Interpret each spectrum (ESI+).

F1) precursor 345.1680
123.0438 100 <C7H7O2+>; 163.0750 39 <C10H11O2+>; 165.0907 32 <C10H13O2+>; 135.0802 19 <C9H11O+>; 137.0594 13 <C8H9O2+>; 107.0853 11 <C8H11+>; 95.0489 9 <C6H7O+>; 109.1010 9 <C8H13+>; 345.1716 9 <C20H25O5+ precursor>; 147.1165 7 <C11H15+>; 145.1009 6 <C11H13+>; 93.0697 5 <C7H9+>; 167.1063 5 <C10H15O2+>; 121.1009 5 <C9H13+>; 327.1958 5; 125.0594 4 <C7H9O2+>; 178.0834 4; 179.0699 4 <C10H11O3+>; 95.0853 4 <C7H11+>; 187.1476 4; 121.0646 4; 124.0471 4; 97.0646 4; 141.0544 4; 119.0854 4; 159.1165 4; 137.0958 3; 81.0697 3; 147.0800 3; 105.0697 3; 195.1010 3; 139.0751 3; 287.1632 2; 67.0542 2; 309.1844 2; 164.0788 2
Call: The ion is C20H25O5+. Confidence 0.99. Retention time: 298 s.

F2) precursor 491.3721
115.0751 100 <C6H11O2+>; 359.2935 65 <C24H39O2+>; 123.1166 64 <C9H15+>; 71.0490 60 <C4H7O+>; 109.1010 55 <C8H13+>; 329.2464 50 <C22H33O2+>; 135.1166 49 <C10H15+>; 121.1009 43 <C9H13+>; 455.3505 42 <C30H47O3+>; 107.0853 39 <C8H11+>; 95.0854 38 <C7H11+>; 133.1009 37 <C10H13+>; 147.1164 30 <C11H15+>; 81.0697 29 <C6H9+>; 167.1062 28 <C10H15O2+>; 437.3401 27 <C30H45O2+>; 223.1688 25 <C14H23O2+>; 187.0728 22; 289.2153 21 <C19H29O2+>; 143.1063 21 <C8H15O2+>; 97.1011 20 <C7H13+>; 159.1165 20 <C12H15+>; 189.1636 20 <C14H21+>; 201.1634 19 <C15H21+>; 187.1479 19 <C14H19+>; 237.1849 19 <C15H25O2+>; 331.2618 19 <C22H35O2+>; 217.1946 17 <C16H25+>; 235.1689 17 <C15H23O2+>; 161.1320 17 <C12H17+>; 249.1843 17 <C16H25O2+>; 83.0853 17 <C6H11+>; 231.2099 17 <C17H27+>; 219.1740 16 <C15H23O+>; 369.2780 16; 93.0697 15 <C7H9+>
Call: The ion is C30H51O5+. Confidence 1.00. Retention time: 298 s.

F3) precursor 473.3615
115.0751 100 <C6H11O2+>; 71.0490 53 <C4H7O+>; 109.1010 27 <C8H13+>; 455.3505 26 <C30H47O3+>; 107.0853 26 <C8H11+>; 123.1166 26 <C9H15+>; 121.1009 24 <C9H13+>; 95.0853 24 <C7H11+>; 135.1165 20 <C10H15+>; 133.1009 19 <C10H13+>; 147.1165 17 <C11H15+>; 329.2471 17 <C22H33O2+>; 437.3401 17 <C30H45O2+>; 359.2935 15 <C24H39O2+>; 127.1115 15 <C8H15O+>; 81.0697 14 <C6H9+>; 97.0646 14 <C6H9O+>; 167.1063 14 <C10H15O2+>; 159.1164 14 <C12H15+>; 223.1685 13 <C14H23O2+>; 249.1843 13 <C16H25O2+>; 331.2622 12 <C22H35O2+>; 143.1063 12 <C8H15O2+>; 261.1845 12 <C17H25O2+>; 189.1633 11 <C14H21+>; 201.1632 11 <C15H21+>; 97.1010 11 <C7H13+>; 187.1477 11 <C14H19+>; 161.1322 10 <C12H17+>; 69.0698 10 <C5H9+>; 473.3600 10 <C30H49O4+ precursor>; 173.1321 10 <C13H17+>; 369.2782 9 <C25H37O2+>; 219.1735 9 <C15H23O+>; 119.0852 9 <C9H11+>; 149.1322 9 <C11H17+>
Call: The ion is C30H49O4+. Confidence 1.00. Retention time: 298 s.

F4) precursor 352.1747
306.1692 100 <C17H24NO4+>; 86.0973 26; 267.0856 17 <C13H15O6+>; 334.1645 15 <C18H24NO5+>; 307.1728 11; 352.1735 9 <C18H26NO6+ precursor>; 279.0928 8; 264.1588 7 <C15H22NO3+>; 249.0751 7 <C13H13O5+>; 74.0973 5; 166.0859 5 <C9H12NO2+>; 193.0856 4 <C11H13O3+>; 69.0708 4; 183.1013 3; 250.1075 3; 278.1741 3; 221.0803 3; 195.1009 3; 95.0865 3; 211.0955 2; 81.0708 2; 280.0168 2; 200.0915 2; 236.1651 2
Call: Ion C18H26NO6+, likely [M+H]+ of C18H25NO6; structure open. Confidence 0.88. Retention time: 301 s.

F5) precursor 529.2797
283.1686 100 <C19H23O2+>; 113.0595 93 <C6H9O2+>; 95.0490 48 <C6H7O+>; 407.2569 48 <C27H35O3+>; 511.2678 42 <C30H39O7+>; 311.1998 38 <C21H27O2+>; 97.0646 37 <C6H9O+>; 265.1583 33 <C19H21O+>; 223.1475 28 <C17H19+>; 85.0646 25 <C5H9O+>; 191.1063 22 <C12H15O2+>; 529.2820 21 <C30H41O8+ precursor>; 389.2466 20 <C27H33O2+>; 293.1891 20 <C21H25O+>; 67.0542 18 <C5H7+>; 161.0957 15 <C11H13O+>; 281.1546 14; 295.2045 13 <C21H27O+>; 173.0957 11 <C12H13O+>; 145.1008 10 <C11H13+>; 71.0490 10 <C4H7O+>; 123.0801 10 <C8H11O+>; 199.1114 10 <C14H15O+>; 183.1165 10 <C14H15+>; 251.1786 9 <C19H23+>; 284.1719 9; 107.0853 9 <C8H11+>; 335.1995 8 <C23H27O2+>; 157.1008 8 <C12H13+>; 425.2669 8 <C27H37O4+>; 111.0803 8 <C7H11O+>; 119.0853 8 <C9H11+>; 95.0854 8 <C7H11+>; 133.1011 8 <C10H13+>; 313.2158 7 <C21H29O2+>; 221.1323 7 <C17H17+>
Call: The ion is C30H41O8+. Confidence 0.99. Retention time: 301 s.

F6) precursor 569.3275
509.3072 100 <C26H46NaO8+>; 569.3288 54 <C28H50NaO10+ precursor>; 353.1924 31 <C17H30NaO6+>; 510.3106 14; 528.1903 4; 195.0988 4 <C9H16NaO3+>; 273.1302 4 <C11H22NaO6+>; 354.1958 3; 111.0414 2; 439.2285 2; 491.2972 2
Call: Ion C28H50NaO10+, likely [M+Na]+ of C28H50O10; structure open. Likely class: Prenol lipids. Confidence 0.99. Retention time: 301 s.
Chance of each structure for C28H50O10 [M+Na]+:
  Cosmosporaside H, CC(=O)OC(CC(O)C(C)(O)CCC=C(C)C)C(C)=CCOC(C(O)CO)C(O)C(CO)OCC=C(C)C (0.18)
  other (0.82)

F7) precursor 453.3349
259.1689 100 <C17H23O2+>; 453.3357 98 <C30H45O3+ precursor>; 127.1115 63 <C8H15O+>; 271.1687 58 <C18H23O2+>; 95.0854 43 <C7H11+>; 109.1010 39 <C8H13+>; 107.0854 39 <C8H11+>; 123.0439 35 <C7H7O2+>; 393.2764 35; 285.1843 33 <C19H25O2+>; 435.3269 32; 121.1009 32 <C9H13+>; 81.0697 29 <C6H9+>; 157.1010 28 <C12H13+>; 135.1166 28 <C10H15+>; 245.1532 28 <C16H21O2+>; 123.1166 28 <C9H15+>; 69.0698 27 <C5H9+>; 71.0490 23 <C4H7O+>; 219.1377 22 <C14H19O2+>; 133.1007 21 <C10H13+>; 83.0854 20 <C6H11+>; 93.0698 20 <C7H9+>; 100.1118 20; 159.1168 20 <C12H15+>; 257.1529 20 <C17H21O2+>; 195.0649 19; 119.0852 18 <C9H11+>; 183.1167 17 <C14H15+>; 410.1914 17; 197.1314 16 <C15H17+>; 145.1007 16 <C11H13+>; 199.1113 16 <C14H15O+>; 183.1011 15 <C10H15O3+>; 231.1378 15 <C15H19O2+>; 267.1748 14 <C19H23O+>
Call: The ion is C30H45O3+. Confidence 1.00. Retention time: 302 s.

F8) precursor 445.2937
285.1842 100 <C19H25O2+>; 427.2832 32 <C27H39O4+>; 267.1738 18 <C19H23O+>; 286.1880 13; 85.0646 12 <C5H9O+>; 409.2724 12 <C27H37O3+>; 445.2940 11 <C27H41O5+ precursor>; 143.0853 11 <C11H11+>; 303.1946 11 <C19H27O3+>; 113.0594 11 <C6H9O2+>; 191.1063 8 <C12H15O2+>; 369.2412 8 <C24H33O3+>; 249.1636 6; 225.1633 6 <C17H21+>; 428.2871 6; 391.2620 6 <C27H35O2+>; 171.1164 6 <C13H15+>; 99.0439 5 <C5H7O2+>; 247.1688 5 <C16H23O2+>; 315.2316 5 <C21H31O2+>; 115.0752 4; 185.1322 3; 107.0853 3; 161.0957 3; 297.2206 3; 95.0490 3; 133.1010 3; 243.1737 3; 179.1062 3; 69.0698 3; 67.0542 3; 157.1007 3; 173.0956 3; 143.1061 3; 121.0647 2; 313.2151 2
Call: The ion is C27H41O5+. Confidence 1.00. Retention time: 303 s.

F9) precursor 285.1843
285.1842 100 <C19H25O2+ precursor>; 143.0852 25 <C11H11+>; 212.1554 20 <C16H20+•>; 171.1164 10 <C13H15+>; 267.1736 8 <C19H23O+>; 225.1632 6 <C17H21+>; 191.1063 6 <C12H15O2+>; 249.1631 6 <C19H21+>; 99.0438 5 <C5H7O2+>; 157.1007 3 <C12H13+>; 197.1320 3 <C15H17+>; 185.1320 3 <C14H17+>; 183.1165 3 <C14H15+>; 213.1606 3; 184.1240 2; 229.1220 2 <C15H17O2+>; 169.1007 2 <C13H13+>; 209.1319 2 <C16H17+>; 223.1477 2 <C17H19+>; 97.0646 2 <C6H9O+>; 69.0698 2 <C5H9+>; 211.1475 2 <C16H19+>; 95.0853 2 <C7H11+>; 119.0853 2 <C9H11+>; 161.0957 2 <C11H13O+>; 193.1007 2; 144.0887 2; 211.1119 1 <C15H15O+>; 107.0853 1 <C8H11+>; 81.0697 1 <C6H9+>; 207.1169 1 <C16H15+>; 133.1010 1 <C10H13+>; 270.1607 1; 145.1010 1 <C11H13+>; 173.0957 1 <C12H13O+>; 131.0853 1 <C10H11+>
Call: The ion is C19H25O2+. Confidence 0.96. Retention time: 303 s.

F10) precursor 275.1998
275.1999 100 <C18H27O2+ precursor>; 147.1165 24 <C11H15+>; 257.0803 23; 133.1009 18 <C10H13+>; 161.1321 16 <C12H17+>; 95.0853 14 <C7H11+>; 119.0853 13 <C9H11+>; 121.1009 13 <C9H13+>; 215.1789 12 <C16H23+>; 93.0697 12 <C7H9+>; 109.1010 11 <C8H13+>; 81.0697 11 <C6H9+>; 257.1893 11 <C18H25O+>; 105.0697 10 <C8H9+>; 107.0853 10 <C8H11+>; 239.1788 9 <C18H23+>; 229.1582 8 <C16H21O+>; 67.0542 8 <C5H7+>; 173.1321 7 <C13H17+>; 91.0540 7 <C7H7+>; 145.1009 6 <C11H13+>; 193.1220 6 <C12H17O2+>; 135.1165 6 <C10H15+>; 159.1166 6 <C12H15+>; 131.0853 5 <C10H11+>; 229.0857 5; 179.1061 4 <C11H15O2+>; 123.1166 4 <C9H15+>; 135.0802 4 <C9H11O+>; 153.0906 4 <C9H13O2+>; 79.0541 4 <C6H7+>; 183.1163 4; 149.0958 4 <C10H13O+>; 69.0698 4 <C5H9+>; 175.1114 4 <C12H15O+>; 201.1271 4 <C14H17O+>
Call: The ion is C18H27O2+. Confidence 1.00. Retention time: 304 s.

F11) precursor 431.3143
271.2051 100 <C19H27O+>; 253.1945 50 <C19H25+>; 413.3040 35 <C27H41O3+>; 157.1009 16 <C12H13+>; 431.3143 14 <C27H43O4+ precursor>; 272.2085 13; 121.1010 10 <C9H13+>; 159.1165 10 <C12H15+>; 355.2621 10 <C24H35O2+>; 147.1165 10 <C11H15+>; 85.0646 9 <C5H9O+>; 214.1069 9; 254.1978 8; 113.0595 8 <C6H9O2+>; 109.1010 8 <C8H13+>; 107.0853 7 <C8H11+>; 412.2862 7; 133.1009 6 <C10H13+>; 414.3073 6; 145.1009 6 <C11H13+>; 175.1113 5 <C12H15O+>; 171.1165 5 <C13H15+>; 95.0853 5 <C7H11+>; 197.1322 4 <C15H17+>; 270.1929 4; 81.0697 4; 269.1894 4; 131.0853 3; 251.1789 3; 211.1477 3; 95.0490 3; 67.0542 3; 173.1321 3; 225.1637 3; 161.1321 3; 170.1171 3
Call: The ion is C27H43O4+. Confidence 1.00. Retention time: 305 s.

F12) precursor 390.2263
149.0230 100 <C8H5O3+>; 123.0438 59 <C7H7O2+>; 165.0907 40 <C10H13O2+>; 111.0802 40 <C7H11O+>; 345.1684 34 <C20H25O5+>; 329.1716 32; 163.0746 26 <C10H11O2+>; 196.0601 24 <C9H10NO4+>; 195.1010 21 <C11H15O3+>; 71.0854 16 <C5H11+>; 330.1749 15; 167.0335 13 <C8H7O4+>; 208.0598 12 <C10H10NO4+>; 57.0700 10 <C4H9+>; 179.0700 10 <C10H11O3+>; 137.0594 9 <C8H9O2+>; 167.1059 7 <C10H15O2+>; 372.0526 7; 135.0802 7 <C9H11O+>; 131.0855 7 <C10H11+>; 107.0852 6 <C8H11+>; 177.0879 6; 109.1009 5 <C8H13+>; 93.0698 4 <C7H9+>; 119.0853 4 <C9H11+>; 81.0697 4 <C6H9+>; 207.0990 4; 95.0853 4 <C7H11+>; 121.1005 4 <C9H13+>; 231.1375 4 <C15H19O2+>; 376.0475 4; 358.0367 4; 133.0279 4; 125.0596 4; 249.1637 4; 197.0802 3
Call: The ion is C22H32NO5+. Confidence 0.93. Retention time: 305 s.

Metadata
Species: Alternaria
Instrument: Q Exactive
Extract: ethyl acetate
Method: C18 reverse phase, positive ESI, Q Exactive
Material: fungal culture extract
Time: 3 weeks
Study: Chemical and Genetic Fungal Diversity
MassIVE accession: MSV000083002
